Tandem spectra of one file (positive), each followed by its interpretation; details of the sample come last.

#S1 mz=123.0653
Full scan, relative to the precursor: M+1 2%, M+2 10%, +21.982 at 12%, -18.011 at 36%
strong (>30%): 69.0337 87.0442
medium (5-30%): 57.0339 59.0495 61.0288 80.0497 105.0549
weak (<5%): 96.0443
Putatively Erythritol (C4H10O4, [M+H]+): OCC(O)C(O)CO. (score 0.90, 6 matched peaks). Observed at 8.1 min. Energy setting: 30.
Peak formulas, by exact mass: 57.0339 = C3H5O+ loss of CH6O3; 59.0495 = C3H7O+ loss of CH2O2 + H2O; 61.0288 = C2H5O2+ loss of C2H6O2; 69.0337 = C4H5O+ loss of 3 H2O; 87.0442 = C4H7O2+ loss of 2 H2O; 105.0549 = C4H9O3+ loss of H2O

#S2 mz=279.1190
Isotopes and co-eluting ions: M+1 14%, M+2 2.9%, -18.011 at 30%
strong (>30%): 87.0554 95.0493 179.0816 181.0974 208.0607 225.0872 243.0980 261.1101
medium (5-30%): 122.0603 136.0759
C10H19N2O7+; most likely C10H18N2O7 as [M+H]+. No structure assigned. Observed at 8.1 min. Energy setting: 30.
Peak formulas, by exact mass: 87.0554 = C3H7N2O+ loss of C7H12O6; 95.0493 = C6H7O+ loss of C4H12N2O6; 122.0603 = C7H8NO+ loss of C3H11NO6; 136.0759 = C8H10NO+ loss of C2H9NO6; 179.0816 = C9H11N2O2+ loss of CH8O5; 181.0974 = C9H13N2O2+ loss of CH6O5; 208.0607 = C10H10NO4+ loss of H9NO3; 225.0872 = C10H13N2O4+ loss of 3 H2O; 243.0980 = C10H15N2O5+ loss of 2 H2O

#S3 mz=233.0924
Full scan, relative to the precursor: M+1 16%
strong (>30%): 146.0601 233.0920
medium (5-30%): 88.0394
Ion formula C12H13N2O3+; adduct and structure open. Observed at 8.1 min. Energy setting: 30.
Peak formulas, by exact mass: 88.0394 = C3H6NO2+ loss of C9H7NO; 146.0601 = C9H8NO+ loss of C3H5NO2; 233.0920 = C12H13N2O3+ precursor
Structure candidates for C12H12N2O3 [M+H]+, most likely first: 0.18 2-amino-3-(4-oxoquinolin-1-yl)propanoic acid, NC(Cn1ccc(=O)c2ccccc21)C(=O)O; 0.03 2-amino-3-quinolin-2-yloxypropanoic acid, NC(COc1ccc2ccccc2n1)C(=O)O; 0.79 something else

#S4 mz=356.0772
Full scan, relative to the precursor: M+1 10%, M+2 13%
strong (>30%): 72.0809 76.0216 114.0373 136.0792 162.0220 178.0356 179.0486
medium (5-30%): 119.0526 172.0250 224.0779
C11H22N3O4S3+; most likely C11H21N3O4S3 as [M+H]+. No structure assigned. Likely class: Carboxylic acids and derivatives. Observed at 8.1 min. Energy setting: 30.
Peak formulas, by exact mass: 72.0809 = C4H10N+; 76.0216 = C2H6NS+; 114.0373 = C5H8NS+; 119.0526 = C5H11OS+; 136.0792 = C5H14NOS+; 162.0220 = C5H8NO3S+ loss of C6H14N2OS2; 172.0250 = C7H10NS2+ loss of C4H12N2O4S; 178.0356 = C6H12NOS2+ loss of C5H10N2O3S; 179.0486 = C5H11N2O3S+ loss of C6H11NOS2; 224.0779 = C8H18NO2S2+ loss of C3H4N2O2S
Structure candidates for C11H21N3O4S3 [M+H]+, most likely first: 0.44 Sulforaphane-cysteine-glycine, C[S+]([O-])CCCCN=C(S)SCC(N)C(=O)NCC(=O)O; 0.56 something else

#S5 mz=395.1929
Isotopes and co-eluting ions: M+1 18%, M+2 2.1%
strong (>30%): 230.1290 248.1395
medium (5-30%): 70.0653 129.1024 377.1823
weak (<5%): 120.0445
C18H27N4O6+; most likely C18H26N4O6 as [M+H]+. No structure assigned. Likely class: Carboxylic acids and derivatives. Observed at 8.1 min. Energy setting: 30.
Peak formulas, by exact mass: 70.0653 = C4H8N+; 120.0445 = C7H6NO+; 129.1024 = C6H13N2O+; 230.1290 = C13H16N3O+ loss of C5H11NO5; 248.1395 = C13H18N3O2+ loss of C5H9NO4; 377.1823 = C18H25N4O5+ loss of H2O

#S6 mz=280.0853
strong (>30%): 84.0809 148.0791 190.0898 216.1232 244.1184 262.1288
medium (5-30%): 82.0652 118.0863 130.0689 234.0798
C10H18NO6S+; most likely C10H17NO6S as [M+H]+. No structure assigned. Likely class: Carboxylic acids and derivatives. Observed at 8.1 min. Energy setting: 30.
Peak formulas, by exact mass: 82.0652 = C5H8N+ loss of C5H10O6S; 84.0809 = C5H10N+ loss of C5H8O6S; 118.0863 = C5H12NO2+ loss of C5H6O4S; 130.0689 = C6H12NS+ loss of C4H6O6; 148.0791 = C6H14NOS+ loss of C4H4O5; 190.0898 = C8H16NO2S+ loss of C2H2O4; 216.1232 = C10H18NO4+ loss of O2S; 234.0798 = C9H16NO4S+ loss of CH2O2

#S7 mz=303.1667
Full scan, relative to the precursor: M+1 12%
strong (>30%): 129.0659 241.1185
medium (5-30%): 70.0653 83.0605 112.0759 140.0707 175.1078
Ion formula C12H23N4O5+; adduct and structure open. Likely class: Carboxylic acids and derivatives. Observed at 8.1 min. Energy setting: 30.
Peak formulas, by exact mass: 70.0653 = C4H8N+; 83.0605 = C4H7N2+; 112.0759 = C6H10NO+ loss of C6H13N3O4; 129.0659 = C5H9N2O2+ loss of C7H14N2O3; 140.0707 = C7H10NO2+ loss of C5H13N3O3; 175.1078 = C7H15N2O3+ loss of C5H8N2O2; 241.1185 = C11H17N2O4+ loss of CH6N2O

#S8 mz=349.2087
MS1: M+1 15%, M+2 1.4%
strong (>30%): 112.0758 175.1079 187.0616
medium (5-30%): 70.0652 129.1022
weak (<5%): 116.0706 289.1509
Ion formula C14H29N4O6+; adduct and structure open. Observed at 8.1 min. Energy setting: 30.
Peak formulas, by exact mass: 70.0652 = C4H8N+; 112.0758 = C6H10NO+; 116.0706 = C5H10NO2+; 129.1022 = C6H13N2O+; 175.1079 = C7H15N2O3+ loss of C7H14N2O3; 187.0616 = C9H7N4O+ loss of C5H22O5; 289.1509 = C11H21N4O5+ loss of C3H8O

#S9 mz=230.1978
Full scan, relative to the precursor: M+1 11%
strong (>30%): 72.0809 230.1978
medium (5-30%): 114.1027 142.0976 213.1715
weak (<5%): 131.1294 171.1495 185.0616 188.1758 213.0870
C10H24N5O+; most likely C10H23N5O as [M+H]+. No structure assigned. Likely class: Carboxylic acids and derivatives. Observed at 8.1 min. Energy setting: 30.
Peak formulas, by exact mass: 72.0809 = C4H10N+ loss of C6H14N4O; 114.1027 = C5H12N3+ loss of C5H12N2O; 131.1294 = C5H15N4+ loss of C5H9NO; 142.0976 = C6H12N3O+ loss of C4H12N2; 171.1495 = C9H19N2O+ loss of CH5N3; 188.1758 = C9H22N3O+ loss of CH2N2; 213.1715 = C10H21N4O+ loss of NH3; 230.1978 = C10H24N5O+ precursor
Structure candidates for C10H23N5O [M+H]+, most likely first: 0.15 CC(C)C(N)C(=O)NCCCCNC(=N)N (in silico); 0.04 CC(C)C(NC(=O)C(N)CCCN)C(=N)N; 0.03 N=C(NCCCCN)NCCCCNC=O (in silico); 0.78 something else

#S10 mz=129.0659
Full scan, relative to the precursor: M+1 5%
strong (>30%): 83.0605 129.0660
C5H9N2O2+; most likely C5H8N2O2 as [M+H]+. No structure assigned. Likely class: Carboxylic acids and derivatives. Observed at 8.1 min. Energy setting: 30.
Peak formulas, by exact mass: 83.0605 = C4H7N2+ loss of CH2O2; 129.0660 = C5H9N2O2+ precursor
Structure candidates for C5H8N2O2 [M+H]+, most likely first: 0.07 3-methyl-4,5-dihydro-1H-pyrazole-5-carboxylic acid, CC1=NNC(C(=O)O)C1; 0.05 1,2,5,6-tetrahydropyrimidine-6-carboxylic acid, O=C(O)C1CC=NCN1; 0.04 1,4,5,6-tetrahydropyridazine-6-carboxylic acid, O=C(O)C1CCC=NN1; 0.03 2-methyl-4,5-dihydro-1H-imidazole-5-carboxylic acid, CC1=NCC(C(=O)O)N1; 0.81 something else

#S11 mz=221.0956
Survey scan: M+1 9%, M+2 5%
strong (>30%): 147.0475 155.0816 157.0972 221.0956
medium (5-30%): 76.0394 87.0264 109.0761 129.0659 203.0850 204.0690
C8H17N2O3S+; most likely C8H16N2O3S as [M+H]+. No structure assigned. Observed at 8.1 min. Energy setting: 30.
Peak formulas, by exact mass: 76.0394 = C2H6NO2+ loss of C6H11NOS; 87.0264 = C4H7S+ loss of C4H10N2O3; 109.0761 = C6H9N2+ loss of C2H8O3S; 129.0659 = C5H9N2O2+ loss of C3H8OS; 147.0475 = C6H11O2S+ loss of C2H6N2O; 155.0816 = C7H11N2O2+ loss of CH6OS; 157.0972 = C7H13N2O2+ loss of CH4OS; 203.0850 = C8H15N2O2S+ loss of H2O; 204.0690 = C8H14NO3S+ loss of NH3; 221.0956 = C8H17N2O3S+ precursor

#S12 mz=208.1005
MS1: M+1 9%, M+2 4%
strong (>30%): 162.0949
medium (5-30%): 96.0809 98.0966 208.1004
C8H18NO3S+; most likely C8H17NO3S as [M+H]+. No structure assigned. Likely class: Carboxylic acids and derivatives. Observed at 8.1 min. Energy setting: 30.
Peak formulas, by exact mass: 96.0809 = C6H10N+ loss of C2H8O3S; 98.0966 = C6H12N+ loss of C2H6O3S; 162.0949 = C7H16NOS+ loss of CH2O2; 208.1004 = C8H18NO3S+ precursor
Structure candidates for C8H17NO3S [M+H]+, most likely first: 0.09 CS(=O)CCCCCC(N)C(=O)O (in silico); 0.04 N-hydroxytrihomomethionine, CSCCCCCC(NO)C(=O)O; 0.87 something else

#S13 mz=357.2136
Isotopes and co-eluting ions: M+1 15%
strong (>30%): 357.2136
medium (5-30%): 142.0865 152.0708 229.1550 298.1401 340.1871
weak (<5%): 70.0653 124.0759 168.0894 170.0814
Best ion formula, uncertain: C16H29N4O5+. Observed at 8.1 min. Energy setting: 30.
Peak formulas, by exact mass: 70.0653 = C4H8N+; 124.0759 = C7H10NO+; 142.0865 = C7H12NO2+; 152.0708 = C8H10NO2+; 168.0894 = C8H12N2O2+•; 170.0814 = C8H12NO3+ loss of C8H17N3O2; 229.1550 = C11H21N2O3+ loss of C5H8N2O2; 298.1401 = C13H20N3O5+ loss of C3H9N; 340.1871 = C16H26N3O5+ loss of NH3; 357.2136 = C16H29N4O5+ precursor

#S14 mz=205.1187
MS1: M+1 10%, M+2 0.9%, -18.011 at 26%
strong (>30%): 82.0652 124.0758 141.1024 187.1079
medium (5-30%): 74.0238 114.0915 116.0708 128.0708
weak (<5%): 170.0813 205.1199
C8H17N2O4+; most likely C8H16N2O4 as [M+H]+. No structure assigned. Observed at 8.2 min. Energy setting: 30.
Peak formulas, by exact mass: 74.0238 = C2H4NO2+ loss of C6H13NO2; 82.0652 = C5H8N+ loss of C3H9NO4; 114.0915 = C6H12NO+ loss of C2H5NO3; 116.0708 = C5H10NO2+ loss of C3H7NO2; 124.0758 = C7H10NO+ loss of CH7NO3; 128.0708 = C6H10NO2+ loss of C2H7NO2; 141.1024 = C7H13N2O+ loss of CH2O2 + H2O; 170.0813 = C8H12NO3+ loss of H2O + NH3; 187.1079 = C8H15N2O3+ loss of H2O; 205.1199 = C8H17N2O4+ precursor
Structure candidates for C8H16N2O4 [M+H]+, most likely first: 0.16 CC(=O)NCCC(O)CC(N)C(=O)O (in silico); 0.10 N6-Acetyl-5S-hydroxy-lysine, CC(=O)NCC(O)CCC(N)C(=O)O; 0.74 something else

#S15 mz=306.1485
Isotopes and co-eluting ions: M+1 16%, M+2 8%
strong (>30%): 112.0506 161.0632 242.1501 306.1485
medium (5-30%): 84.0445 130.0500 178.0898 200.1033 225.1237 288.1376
C12H24N3O4S+; most likely C12H23N3O4S as [M+H]+. No structure assigned. Observed at 8.2 min. Energy setting: 30.
Peak formulas, by exact mass: 84.0445 = C4H6NO+; 112.0506 = C4H6N3O+ loss of C8H18O3S; 130.0500 = C5H8NO3+ loss of C7H16N2OS; 161.0632 = C7H13O2S+ loss of C5H11N3O2; 178.0898 = C7H16NO2S+ loss of C5H8N2O2; 200.1033 = C8H14N3O3+ loss of C4H10OS; 225.1237 = C11H17N2O3+ loss of CH7NOS; 242.1501 = C11H20N3O3+ loss of CH4OS; 288.1376 = C12H22N3O3S+ loss of H2O; 306.1485 = C12H24N3O4S+ precursor

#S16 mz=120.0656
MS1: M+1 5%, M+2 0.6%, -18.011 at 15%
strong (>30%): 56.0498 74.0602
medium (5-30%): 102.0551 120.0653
C4H10NO3+; most likely C4H9NO3 as [M+H]+. No structure assigned. Likely class: Carboxylic acids and derivatives. Observed at 8.2 min. Energy setting: 30.
Peak formulas, by exact mass: 56.0498 = C3H6N+ loss of CH2O2 + H2O; 74.0602 = C3H8NO+ loss of CH2O2; 102.0551 = C4H8NO2+ loss of H2O; 120.0653 = C4H10NO3+ precursor

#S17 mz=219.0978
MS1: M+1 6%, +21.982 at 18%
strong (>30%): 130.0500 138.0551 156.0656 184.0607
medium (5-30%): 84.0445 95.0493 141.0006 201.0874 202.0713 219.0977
C8H15N2O5+; most likely C8H14N2O5 as [M+H]+. No structure assigned. Likely class: Carboxylic acids and derivatives. Observed at 8.2 min. Energy setting: 30.
Peak formulas, by exact mass: 84.0445 = C4H6NO+ loss of C4H9NO4; 95.0493 = C6H7O+ loss of C2H8N2O4; 130.0500 = C5H8NO3+ loss of C3H7NO2; 138.0551 = C7H8NO2+ loss of CH7NO3; 156.0656 = C7H10NO3+ loss of CH5NO2; 184.0607 = C8H10NO4+ loss of H2O + NH3; 201.0874 = C8H13N2O4+ loss of H2O; 202.0713 = C8H12NO5+ loss of NH3; 219.0977 = C8H15N2O5+ precursor

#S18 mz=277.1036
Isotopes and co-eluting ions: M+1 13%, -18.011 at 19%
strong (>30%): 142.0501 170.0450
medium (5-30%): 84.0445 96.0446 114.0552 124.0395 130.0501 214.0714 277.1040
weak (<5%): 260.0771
C10H17N2O7+; most likely C10H16N2O7 as [M+H]+. No structure assigned. Likely class: Carboxylic acids and derivatives. Observed at 8.2 min. Energy setting: 30.
Peak formulas, by exact mass: 84.0445 = C4H6NO+ loss of C6H11NO6; 96.0446 = C5H6NO+ loss of C5H11NO6; 114.0552 = C5H8NO2+ loss of C5H9NO5; 124.0395 = C6H6NO2+ loss of C4H11NO5; 130.0501 = C5H8NO3+ loss of C5H9NO4; 142.0501 = C6H8NO3+ loss of C4H9NO4; 170.0450 = C7H8NO4+ loss of C3H9NO3; 214.0714 = C9H12NO5+ loss of CH5NO2; 260.0771 = C10H14NO7+ loss of NH3; 277.1040 = C10H17N2O7+ precursor

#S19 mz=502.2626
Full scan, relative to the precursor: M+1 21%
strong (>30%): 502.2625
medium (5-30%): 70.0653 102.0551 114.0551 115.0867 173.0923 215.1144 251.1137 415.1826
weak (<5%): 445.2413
C20H36N7O8+; most likely C20H35N7O8 as [M+H]+. No structure assigned. Observed at 8.2 min. Energy setting: 30.
Peak formulas, by exact mass: 70.0653 = C4H8N+; 102.0551 = C4H8NO2+; 114.0551 = C5H8NO2+; 115.0867 = C5H11N2O+; 173.0923 = C7H13N2O3+; 215.1144 = C8H15N4O3+; 415.1826 = C17H27N4O8+ loss of C3H9N3; 445.2413 = C18H33N6O7+ loss of C2H3NO; 502.2625 = C20H36N7O8+ precursor

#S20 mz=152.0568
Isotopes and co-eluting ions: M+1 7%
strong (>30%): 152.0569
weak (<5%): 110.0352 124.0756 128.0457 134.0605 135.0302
Ion formula C5H6N5O+; adduct and structure open. Observed at 8.2 min. Energy setting: 30.
Peak formulas, by exact mass: 110.0352 = C4H4N3O+ loss of CH2N2; 135.0302 = C5H3N4O+ loss of NH3; 152.0569 = C5H6N5O+ precursor

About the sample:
Sample origin: Arabidopsis thaliana
MS platform: Thermo Q Exactive HF hybrid Orbitrap
Material: plant tissue
Method: HILIC amide, positive mode
Project: Arabidopsis Nit1 knockout metabolomics
